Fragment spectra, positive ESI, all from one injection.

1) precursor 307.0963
307.0963; 100 "precursor"
251.1067; 84 "C17H15O2+ (C2O2 lost)"
264.0781; 67 "C17H12O3+•"
219.0805; 46 "C16H11O+ (C3H4O3 lost)"
69.0707; 43
235.0754; 40 "C16H11O2+ (C3H4O2 lost)"
236.0830; 36 "C16H12O2+•"
95.0861; 30
81.0705; 29
279.1015; 28 "C18H15O3+ (CO lost)"
220.0881; 26 "C16H12O+•"
247.0753; 24 "C17H11O2+ (C2H4O2 lost)"
263.0703; 24 "C17H11O3+ (C2H4O lost)"
191.0855; 23 "C15H11+ (C4H4O4 lost)"
218.0725; 23 "C16H10O+•"
207.0806; 22 "C15H11O+ (C4H4O3 lost)"
278.0934; 21 "C18H14O3+•"
109.1016; 19
189.0700; 16 "C15H9+ (C4H6O4 lost)"
107.0495; 15 "C7H7O+"
175.0755; 14 "C11H11O2+ (C8H4O2 lost)"
190.0778; 14 "C15H10+•"
292.0728; 13 "C18H12O4+•"
186.0673; 13 "C12H10O2+•"
93.0704; 12 "C7H9+"
293.0809; 12 "C18H13O4+ (CH2 lost)"
208.0881; 12 "C15H12O+•"
178.0776; 12 "C14H10+•"
111.1173; 11
221.0601; 11 "C15H9O2+ (C4H6O2 lost)"
67.0550; 11 "C5H7+"
107.0859; 11
123.1172; 10
55.0551; 10 "C4H7+"
139.1121; 10
79.0549; 9 "C6H7+"
ID: Composition C19H15O4+; not identified further. (p = 1.00). CE 27.5.

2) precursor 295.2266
277.2167; 100 "C18H29O2+ (H2O lost)"
81.0706; 67 "C6H9+"
93.0705; 45 "C7H9+"
67.0550; 44 "C5H7+"
95.0861; 37 "C7H11+"
133.1013; 35 "C10H13+ (C8H18O3 lost)"
79.0550; 34 "C6H7+"
105.0703; 33 "C8H9+ (C10H22O3 lost)"
119.0859; 33 "C9H11+ (C9H20O3 lost)"
91.0548; 28 "C7H7+"
107.0860; 25 "C8H11+ (C10H20O3 lost)"
173.1329; 22
95.0497; 22 "C6H7O+"
69.0707; 21 "C5H9+"
55.0551; 20 "C4H7+"
109.1016; 19 "C8H13+ (C10H18O3 lost)"
295.2263; 18 "precursor"
97.0653; 18 "C6H9O+ (C12H22O2 lost)"
121.1014; 15 "C9H13+ (C9H18O3 lost)"
145.1010; 14 "C11H13+ (C7H18O3 lost)"
153.1274; 14 "C10H17O+ (C8H14O2 lost)"
131.0856; 14 "C10H11+ (C8H20O3 lost)"
109.0653; 13 "C7H9O+ (C11H22O2 lost)"
249.2216; 13 "C17H29O+ (CH2O2 lost)"
83.0498; 13 "C5H7O+"
157.1016; 13 "C12H13+ (C6H18O3 lost)"
83.0862; 12 "C6H11+"
135.1167; 12 "C10H15+ (C8H16O3 lost)"
171.1172; 10
57.0706; 9 "C4H9+"
143.0857; 9 "C11H11+ (C7H20O3 lost)"
147.1167; 9 "C11H15+ (C7H16O3 lost)"
123.1170; 8 "C9H15+ (C9H16O3 lost)"
159.1170; 8 "C12H15+ (C6H16O3 lost)"
123.0802; 7 "C8H11O+ (C10H20O2 lost)"
161.1326; 7 "C12H17+ (C6H14O3 lost)"
ID: Composition C18H31O3+; not identified further. (p = 1.00). CE 27.5.

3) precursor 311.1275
137.0597; 100 "C8H9O2+ (C11H10O2 lost)"
311.1277; 50 "precursor"
279.1015; 42 "C18H15O3+ (CH4O lost)"
251.1067; 41 "C17H15O2+ (C2H4O2 lost)"
219.0805; 39 "C16H11O+ (C3H8O3 lost)"
187.0753; 28 "C12H11O2+ (C7H8O2 lost)"
191.0855; 26 "C15H11+ (C4H8O4 lost)"
247.0755; 19 "C17H11O2+ (C2H8O2 lost)"
190.0773; 11 "C15H10+•"
122.0364; 11 "C7H6O2+•"
283.0965; 10 "C17H15O4+ (C2H4 lost)"
161.0594; 9 "C10H9O2+ (C9H10O2 lost)"
236.0826; 8
133.0286; 8 "C8H5O2+ (C11H14O2 lost)"
296.1045; 7
218.0731; 7
235.0750; 7 "C16H11O2+ (C3H8O2 lost)"
105.0703; 6 "C8H9+"
281.0797; 6
264.0782; 6
280.1078; 5
144.0568; 5
149.0600; 5 "C9H9O2+ (C10H10O2 lost)"
207.0807; 5 "C15H11O+ (C4H8O3 lost)"
208.0877; 5
94.0419; 5
155.0489; 5 "C11H7O+ (C8H12O3 lost)"
253.0871; 5 "C16H13O3+ (C3H6O lost)"
91.0547; 5 "C7H7+"
172.0519; 5
220.0870; 5
133.0646; 5 "C9H9O+ (C10H10O3 lost)"
189.0702; 4 "C15H9+ (C4H10O4 lost)"
159.0805; 4 "C11H11O+ (C8H8O3 lost)"
109.0650; 4
261.0914; 3
ID: Composition C19H19O4+; not identified further. (p = 1.00). CE 27.5.

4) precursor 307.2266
81.0705; 100 "C6H9+"
109.0651; 51 "C7H9O+ (C12H22O2 lost)"
275.2005; 49 "C18H27O2+ (CH4O lost)"
79.0549; 35 "C6H7+"
67.0550; 33 "C5H7+"
93.0705; 25 "C7H9+"
307.2263; 23 "precursor"
91.0548; 21 "C7H7+"
105.0703; 21 "C8H9+"
95.0861; 20 "C7H11+"
119.0860; 17 "C9H11+ (C10H20O3 lost)"
55.0551; 16 "C4H7+"
147.1165; 14 "C11H15+ (C8H16O3 lost)"
107.0860; 13 "C8H11+"
133.1012; 12 "C10H13+ (C9H18O3 lost)"
83.0862; 12 "C6H11+"
95.0496; 12 "C6H7O+"
69.0707; 11 "C5H9+"
121.1012; 10 "C9H13+ (C10H18O3 lost)"
131.0855; 9 "C10H11+ (C9H20O3 lost)"
145.1006; 8 "C11H13+ (C8H18O3 lost)"
55.0187; 8 "C3H3O+"
163.1117; 8 "C11H15O+ (C8H16O2 lost)"
97.0653; 8 "C6H9O+"
109.1016; 8 "C8H13+ (C11H18O3 lost)"
123.0808; 7 "C8H11O+ (C11H20O2 lost)"
149.1326; 7 "C11H17+ (C8H14O3 lost)"
107.0495; 7 "C7H7O+"
117.0702; 7 "C9H9+ (C10H22O3 lost)"
81.0342; 6 "C5H5O+"
135.0805; 6 "C9H11O+ (C10H20O2 lost)"
247.2062; 6 "C17H27O+ (C2H4O2 lost)"
83.0498; 5 "C5H7O+"
121.0646; 5 "C8H9O+ (C11H22O2 lost)"
149.0960; 5 "C10H13O+ (C9H18O2 lost)"
257.1905; 5 "C18H25O+ (CH6O2 lost)"
ID: Composition C19H31O3+; not identified further. (p = 1.00). CE 27.5.

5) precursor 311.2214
275.2004; 100 "C18H27O2+ (2 H2O lost)"
293.2112; 94 "C18H29O3+ (H2O lost)"
67.0550; 92 "C5H7+"
81.0707; 92 "C6H9+"
55.0551; 76 "C4H7+"
69.0707; 71 "C5H9+"
83.0863; 67 "C6H11+"
95.0860; 63 "C7H11+"
93.0705; 63 "C7H9+"
107.0860; 62 "C8H11+"
79.0549; 61 "C6H7+"
95.0495; 55 "C6H7O+"
223.1335; 50 "C13H19O3+ (C5H12O lost)"
135.1169; 39 "C10H15+ (C8H16O4 lost)"
149.0962; 37 "C10H13O+ (C8H18O3 lost)"
145.1013; 37 "C11H13+ (C7H18O4 lost)"
105.0702; 37 "C8H9+"
91.0548; 37 "C7H7+"
111.0444; 34 "C6H7O2+"
119.0859; 32 "C9H11+ (C9H20O4 lost)"
121.1014; 32 "C9H13+ (C9H18O4 lost)"
109.1017; 30 "C8H13+"
97.1016; 30 "C7H13+"
163.1119; 28 "C11H15O+ (C7H16O3 lost)"
209.1171; 27 "C12H17O3+ (C6H14O lost)"
125.0959; 26 "C8H13O+ (C10H18O3 lost)"
237.1124; 24
83.0496; 23 "C5H7O+"
131.0858; 23 "C10H11+ (C8H20O4 lost)"
133.1012; 23 "C10H13+ (C8H18O4 lost)"
55.0185; 21 "C3H3O+"
296.0301; 20
57.0708; 19 "C4H9+"
111.0808; 19 "C7H11O+"
189.1123; 19 "C9H17O4+ (C9H14 lost)"
109.0652; 17 "C7H9O+"
ID: Composition C18H31O4+; not identified further. (p = 1.00). CE 27.5.

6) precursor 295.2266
295.2268; 100 "precursor"
277.2162; 85 "C18H29O2+ (H2O lost)"
113.0965; 65 "C7H13O+ (C11H18O2 lost)"
67.0550; 50 "C5H7+"
165.1275; 50 "C11H17O+ (C7H14O2 lost)"
81.0706; 50 "C6H9+"
85.1019; 44 "C6H13+"
55.0551; 39 "C4H7+"
79.0549; 39 "C6H7+"
93.0704; 38 "C7H9+"
95.0860; 37 "C7H11+"
91.0547; 35 "C7H7+"
69.0706; 30 "C5H9+"
105.0702; 29 "C8H9+ (C10H22O3 lost)"
95.0496; 29 "C6H7O+"
57.0709; 25 "C4H9+"
107.0858; 23 "C8H11+ (C10H20O3 lost)"
81.0341; 22 "C5H5O+"
109.1015; 21 "C8H13+ (C10H18O3 lost)"
83.0499; 19 "C5H7O+"
83.0863; 17 "C6H11+"
133.1017; 16 "C10H13+ (C8H18O3 lost)"
119.0856; 16 "C9H11+ (C9H20O3 lost)"
151.1116; 14 "C10H15O+ (C8H16O2 lost)"
111.0806; 14 "C7H11O+ (C11H20O2 lost)"
147.1168; 14 "C11H15+ (C7H16O3 lost)"
107.0495; 13 "C7H7O+ (C11H24O2 lost)"
121.1015; 13 "C9H13+ (C9H18O3 lost)"
135.1168; 12 "C10H15+ (C8H16O3 lost)"
149.0962; 12 "C10H13O+ (C8H18O2 lost)"
97.0653; 11 "C6H9O+ (C12H22O2 lost)"
55.0187; 11 "C3H3O+"
149.1331; 10 "C11H17+ (C7H14O3 lost)"
97.1017; 10 "C7H13+ (C11H18O3 lost)"
259.2053; 9 "C18H27O+ (2 H2O lost)"
175.0389; 9
ID: Composition C18H31O3+; not identified further. (p = 1.00). CE 27.5.

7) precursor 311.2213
293.2108; 100 "C18H29O3+ (H2O lost)"
55.0551; 14 "C4H7+"
209.1169; 12 "C12H17O3+ (C6H14O lost)"
97.1017; 11 "C7H13+"
237.1122; 11
71.0863; 10 "C5H11+"
83.0861; 8 "C6H11+"
67.0550; 8 "C5H7+"
81.0704; 8 "C6H9+"
275.2000; 8
125.0961; 7 "C8H13O+ (C10H18O3 lost)"
79.0548; 6 "C6H7+"
121.0650; 5 "C8H9O+ (C10H22O3 lost)"
99.0809; 5 "C6H11O+"
57.0707; 5 "C4H9+"
93.0704; 5 "C7H9+"
69.0706; 5 "C5H9+"
95.0859; 4 "C7H11+"
107.0859; 4
189.1118; 4
111.0443; 4
91.0547; 3
95.0496; 3
294.2143; 3
ID: C18H31O4+; most likely C18H30O4 as [M+H]+. No structure assigned. (p = 0.84). CE 27.5.

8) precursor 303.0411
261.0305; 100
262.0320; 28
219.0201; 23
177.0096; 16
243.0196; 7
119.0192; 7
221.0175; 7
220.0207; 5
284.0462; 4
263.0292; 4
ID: No annotation. CE 27.5.

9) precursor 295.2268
277.2163; 100 "C18H29O2+ (H2O lost)"
81.0706; 88 "C6H9+"
67.0551; 85 "C5H7+"
295.2267; 77 "precursor"
111.0808; 66 "C7H11O+ (C11H20O2 lost)"
55.0551; 61 "C4H7+"
93.0705; 61 "C7H9+"
95.0861; 60 "C7H11+"
79.0550; 56 "C6H7+"
91.0548; 44 "C7H7+"
55.0187; 43 "C3H3O+"
83.0862; 38 "C6H11+"
107.0860; 37 "C8H11+ (C10H20O3 lost)"
69.0708; 35 "C5H9+"
133.1012; 32 "C10H13+ (C8H18O3 lost)"
105.0704; 31 "C8H9+ (C10H22O3 lost)"
121.1015; 28 "C9H13+ (C9H18O3 lost)"
151.1118; 22 "C10H15O+ (C8H16O2 lost)"
149.1325; 21 "C11H17+ (C7H14O3 lost)"
135.1167; 20 "C10H15+ (C8H16O3 lost)"
99.0809; 20 "C6H11O+ (C12H20O2 lost)"
109.1015; 20 "C8H13+ (C10H18O3 lost)"
165.1281; 20 "C11H17O+ (C7H14O2 lost)"
95.0496; 19 "C6H7O+"
83.0498; 19 "C5H7O+"
71.0862; 19 "C5H11+"
147.1167; 19 "C11H15+ (C7H16O3 lost)"
119.0856; 18 "C9H11+ (C9H20O3 lost)"
259.2058; 16 "C18H27O+ (2 H2O lost)"
125.0964; 16 "C8H13O+ (C10H18O2 lost)"
85.1020; 14 "C6H13+"
131.0861; 14 "C10H11+ (C8H20O3 lost)"
97.1017; 13 "C7H13+ (C11H18O3 lost)"
184.0735; 13
57.0706; 13 "C4H9+"
109.0650; 12 "C7H9O+ (C11H22O2 lost)"
ID: Composition C18H31O3+; not identified further. (p = 1.00). CE 27.5.

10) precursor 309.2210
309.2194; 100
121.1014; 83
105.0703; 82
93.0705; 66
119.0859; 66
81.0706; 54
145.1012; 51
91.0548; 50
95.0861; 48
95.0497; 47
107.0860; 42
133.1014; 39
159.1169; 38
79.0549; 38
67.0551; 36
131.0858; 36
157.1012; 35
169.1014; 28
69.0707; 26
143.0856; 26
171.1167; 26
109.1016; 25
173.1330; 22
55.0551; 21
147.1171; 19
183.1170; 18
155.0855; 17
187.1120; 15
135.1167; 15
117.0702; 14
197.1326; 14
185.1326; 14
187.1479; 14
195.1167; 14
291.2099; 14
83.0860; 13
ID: Not annotated. CE 27.5.

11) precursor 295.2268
277.2162; 100 "C18H29O2+ (H2O lost)"
67.0551; 85 "C5H7+"
81.0706; 80 "C6H9+"
95.0859; 59 "C7H11+"
295.2271; 58 "precursor"
55.0551; 58 "C4H7+"
93.0705; 57 "C7H9+"
79.0549; 50 "C6H7+"
91.0548; 47 "C7H7+"
55.0188; 45 "C3H3O+"
71.0863; 41 "C5H11+"
69.0707; 40 "C5H9+"
111.0807; 37 "C7H11O+ (C11H20O2 lost)"
151.1119; 35 "C10H15O+ (C8H16O2 lost)"
107.0859; 32 "C8H11+ (C10H20O3 lost)"
105.0703; 31 "C8H9+ (C10H22O3 lost)"
83.0500; 30 "C5H7O+"
109.1014; 28 "C8H13+ (C10H18O3 lost)"
83.0862; 27 "C6H11+"
133.1014; 25 "C10H13+ (C8H18O3 lost)"
165.1274; 24 "C11H17O+ (C7H14O2 lost)"
99.0809; 24 "C6H11O+ (C12H20O2 lost)"
119.0859; 22 "C9H11+ (C9H20O3 lost)"
121.1014; 22 "C9H13+ (C9H18O3 lost)"
95.0494; 21 "C6H7O+"
147.1167; 21 "C11H15+ (C7H16O3 lost)"
97.0652; 20 "C6H9O+ (C12H22O2 lost)"
179.1430; 19 "C12H19O+ (C6H12O2 lost)"
123.0805; 19 "C8H11O+ (C10H20O2 lost)"
81.0341; 19 "C5H5O+"
135.1168; 18 "C10H15+ (C8H16O3 lost)"
259.2053; 17 "C18H27O+ (2 H2O lost)"
161.1326; 15 "C12H17+ (C6H14O3 lost)"
97.1015; 15 "C7H13+ (C11H18O3 lost)"
149.1325; 15 "C11H17+ (C7H14O3 lost)"
163.1122; 14 "C11H15O+ (C7H16O2 lost)"
ID: Composition C18H31O3+; not identified further. (p = 1.00). CE 27.5.

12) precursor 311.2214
293.2110; 100 "C18H29O3+ (H2O lost)"
55.0551; 68 "C4H7+"
163.1117; 54 "C11H15O+ (C7H16O3 lost)"
83.0861; 42 "C6H11+"
81.0705; 40 "C6H9+"
97.1017; 35 "C7H13+"
95.0497; 34 "C6H7O+"
67.0550; 32 "C5H7+"
125.0962; 31 "C8H13O+ (C10H18O3 lost)"
79.0549; 28 "C6H7+"
275.2004; 27 "C18H27O2+ (2 H2O lost)"
107.0858; 26 "C8H11+"
81.0342; 26 "C5H5O+"
93.0703; 24 "C7H9+"
195.1381; 24 "C12H19O2+ (C6H12O2 lost)"
83.0498; 20 "C5H7O+"
99.0809; 20 "C6H11O+"
91.0548; 19 "C7H7+"
189.1121; 19 "C9H17O4+ (C9H14 lost)"
71.0863; 19 "C5H11+"
193.1226; 16 "C12H17O2+ (C6H14O2 lost)"
69.0707; 15 "C5H9+"
105.0704; 14 "C8H9+"
95.0860; 14 "C7H11+"
55.0187; 14 "C3H3O+"
111.0445; 13 "C6H7O2+"
223.1328; 13 "C13H19O3+ (C5H12O lost)"
149.0963; 13 "C10H13O+ (C8H18O3 lost)"
109.1015; 12 "C8H13+"
311.2224; 12 "precursor"
211.1329; 11 "C12H19O3+ (C6H12O lost)"
145.1010; 11 "C11H13+ (C7H18O4 lost)"
135.1168; 11 "C10H15+ (C8H16O4 lost)"
119.0855; 9 "C9H11+ (C9H20O4 lost)"
69.0343; 9 "C4H5O+"
131.0855; 9 "C10H11+ (C8H20O4 lost)"
ID: Composition C18H31O4+; not identified further. (p = 1.00). CE 27.5.

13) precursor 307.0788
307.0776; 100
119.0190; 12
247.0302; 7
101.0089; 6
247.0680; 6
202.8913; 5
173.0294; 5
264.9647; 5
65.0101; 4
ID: Unknown. CE 27.5.

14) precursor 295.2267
277.2162; 100 "C18H29O2+ (H2O lost)"
81.0705; 90 "C6H9+"
67.0551; 89 "C5H7+"
295.2273; 69 "precursor"
93.0703; 63 "C7H9+"
55.0551; 62 "C4H7+"
79.0550; 54 "C6H7+"
111.0809; 53 "C7H11O+ (C11H20O2 lost)"
95.0861; 51 "C7H11+"
55.0187; 46 "C3H3O+"
91.0548; 45 "C7H7+"
83.0861; 39 "C6H11+"
107.0860; 39 "C8H11+ (C10H20O3 lost)"
133.1011; 36 "C10H13+ (C8H18O3 lost)"
105.0703; 34 "C8H9+ (C10H22O3 lost)"
69.0707; 30 "C5H9+"
95.0498; 28 "C6H7O+"
119.0860; 27 "C9H11+ (C9H20O3 lost)"
121.1012; 25 "C9H13+ (C9H18O3 lost)"
149.1325; 24 "C11H17+ (C7H14O3 lost)"
147.1165; 24 "C11H15+ (C7H16O3 lost)"
71.0863; 23 "C5H11+"
165.1276; 22 "C11H17O+ (C7H14O2 lost)"
151.1120; 22 "C10H15O+ (C8H16O2 lost)"
83.0498; 20 "C5H7O+"
135.1169; 19 "C10H15+ (C8H16O3 lost)"
97.1017; 19 "C7H13+ (C11H18O3 lost)"
109.1018; 19 "C8H13+ (C10H18O3 lost)"
99.0810; 18 "C6H11O+ (C12H20O2 lost)"
97.0652; 17 "C6H9O+ (C12H22O2 lost)"
81.0341; 15 "C5H5O+"
57.0707; 11 "C4H9+"
70.9624; 11
259.2063; 11 "C18H27O+ (2 H2O lost)"
161.1330; 10 "C12H17+ (C6H14O3 lost)"
139.1121; 10 "C9H15O+ (C9H16O2 lost)"
ID: Composition C18H31O3+; not identified further. (p = 1.00). CE 27.5.

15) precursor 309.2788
81.0706; 100 "C6H9+"
95.0861; 59 "C7H11+"
277.0860; 58
109.1016; 43 "C8H13+"
281.1174; 40
249.0912; 34
67.0550; 34 "C5H7+"
69.0707; 32 "C5H9+"
234.0676; 31
79.0550; 24 "C6H7+"
123.1171; 23 "C9H15+ (C11H22O2 lost)"
93.0705; 21 "C7H9+"
206.0728; 20
107.0859; 19 "C8H11+"
55.0551; 18 "C4H7+"
294.0880; 17
250.1063; 16
129.0701; 16
221.0964; 15
99.0810; 15 "C6H11O+"
71.0500; 15 "C4H7O+"
251.0706; 14
235.0747; 14
83.0862; 13 "C6H11+"
135.1170; 13 "C10H15+ (C10H22O2 lost)"
121.1014; 12 "C9H13+ (C11H24O2 lost)"
91.0548; 11 "C7H7+"
266.0930; 11
149.1326; 11 "C11H17+ (C9H20O2 lost)"
178.0760; 11
137.1324; 11 "C10H17+ (C10H20O2 lost)"
137.0962; 10 "C9H13O+ (C11H24O lost)"
262.0628; 10
189.0695; 10
205.0643; 10
105.0704; 9 "C8H9+"
ID: Composition C20H37O2+; not identified further. (p = 1.00). CE 27.5.

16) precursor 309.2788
81.0705; 100 "C6H9+"
95.0860; 87 "C7H11+"
69.0707; 68 "C5H9+"
109.1015; 52 "C8H13+"
123.1171; 36 "C9H15+ (C11H22O2 lost)"
281.1158; 33
67.0551; 33 "C5H7+"
277.0862; 32
83.0862; 31 "C6H11+"
107.0858; 31 "C8H11+"
55.0551; 29 "C4H7+"
249.0907; 29
93.0704; 29 "C7H9+"
111.0808; 26 "C7H11O+ (C13H26O lost)"
309.2786; 26 "precursor"
121.1016; 20 "C9H13+ (C11H24O2 lost)"
221.0962; 19
234.0676; 18
57.0707; 18 "C4H9+"
291.2686; 17 "C20H35O+ (H2O lost)"
137.1325; 17 "C10H17+ (C10H20O2 lost)"
59.0500; 17 "C3H7O+"
149.1326; 17 "C11H17+ (C9H20O2 lost)"
79.0549; 15 "C6H7+"
105.0704; 15 "C8H9+"
85.0655; 15 "C5H9O+"
135.1168; 15 "C10H15+ (C10H22O2 lost)"
91.0548; 14 "C7H7+"
97.1017; 13 "C7H13+"
235.0746; 13
99.0809; 12 "C6H11O+"
137.0964; 12 "C9H13O+ (C11H24O lost)"
206.0724; 12
71.0500; 11 "C4H7O+"
119.0859; 11 "C9H11+ (C11H26O2 lost)"
178.0766; 11
ID: Composition C20H37O2+; not identified further. Likely class: Fatty Acyls. (p = 1.00). CE 27.5.

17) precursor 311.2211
209.1170; 100 "C12H17O3+ (C6H14O lost)"
237.1121; 92
293.2108; 71 "C18H29O3+ (H2O lost)"
275.2006; 63 "C18H27O2+ (2 H2O lost)"
223.1330; 63 "C13H19O3+ (C5H12O lost)"
95.0496; 60 "C6H7O+"
111.0444; 44 "C6H7O2+"
55.0551; 44 "C4H7+"
149.0961; 37 "C10H13O+ (C8H18O3 lost)"
163.1118; 31 "C11H15O+ (C7H16O3 lost)"
107.0859; 30 "C8H11+"
83.0499; 26 "C5H7O+"
79.0549; 26 "C6H7+"
83.0861; 25 "C6H11+"
189.1120; 25 "C9H17O4+ (C9H14 lost)"
57.0707; 25 "C4H9+"
67.0549; 24 "C5H7+"
93.0703; 24 "C7H9+"
145.1015; 23 "C11H13+ (C7H18O4 lost)"
81.0705; 22 "C6H9+"
255.1216; 21
153.0550; 21 "C8H9O3+ (C10H22O lost)"
181.1222; 20 "C11H17O2+ (C7H14O2 lost)"
191.1064; 19
125.0962; 17 "C8H13O+ (C10H18O3 lost)"
121.1009; 16 "C9H13+ (C9H18O4 lost)"
97.1019; 15 "C7H13+"
105.0704; 15 "C8H9+"
69.0705; 15 "C5H9+"
91.0547; 13 "C7H7+"
111.0805; 12 "C7H11O+"
55.0186; 12 "C3H3O+"
311.2203; 12 "precursor"
119.0855; 12 "C9H11+ (C9H20O4 lost)"
107.0493; 11 "C7H7O+"
125.0595; 10 "C7H9O2+ (C11H22O2 lost)"
ID: Composition C18H31O4+; not identified further. (p = 0.99). CE 27.5.

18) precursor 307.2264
307.2266; 100 "precursor"
109.0652; 59 "C7H9O+ (C12H22O2 lost)"
111.0444; 38 "C6H7O2+ (C13H24O lost)"
81.0706; 36 "C6H9+"
67.0551; 27 "C5H7+"
79.0549; 25 "C6H7+"
93.0704; 23 "C7H9+"
95.0861; 23 "C7H11+"
105.0703; 22 "C8H9+"
275.2009; 21 "C18H27O2+ (CH4O lost)"
69.0707; 19 "C5H9+"
55.0551; 18 "C4H7+"
91.0547; 18 "C7H7+"
251.1643; 18 "C15H23O3+ (C4H8 lost)"
107.0860; 16 "C8H11+"
71.0499; 14 "C4H7O+"
97.0654; 14 "C6H9O+"
119.0857; 14 "C9H11+ (C10H20O3 lost)"
133.1012; 12 "C10H13+ (C9H18O3 lost)"
289.2160; 11 "C19H29O2+ (H2O lost)"
109.1018; 11 "C8H13+ (C11H18O3 lost)"
121.1014; 10 "C9H13+ (C10H18O3 lost)"
95.0497; 9 "C6H7O+"
55.0187; 9 "C3H3O+"
131.0860; 9 "C10H11+ (C9H20O3 lost)"
165.1278; 9 "C11H17O+ (C8H14O2 lost)"
123.0808; 8 "C8H11O+ (C11H20O2 lost)"
121.0653; 7 "C8H9O+ (C11H22O2 lost)"
149.0961; 7 "C10H13O+ (C9H18O2 lost)"
145.1013; 7 "C11H13+ (C8H18O3 lost)"
97.1016; 7 "C7H13+"
83.0861; 7 "C6H11+"
137.0961; 6 "C9H13O+ (C10H18O2 lost)"
125.0963; 6 "C8H13O+ (C11H18O2 lost)"
159.1172; 6 "C12H15+ (C7H16O3 lost)"
147.1168; 5 "C11H15+ (C8H16O3 lost)"
ID: Composition C19H31O3+; not identified further. (p = 1.00). CE 27.5.

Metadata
Organism listed for the study: Lonicera japonica
Instrument: Q Exactive
Title: Reference metabolome of Lonicera japonica, several tissues, redundant spectra removed
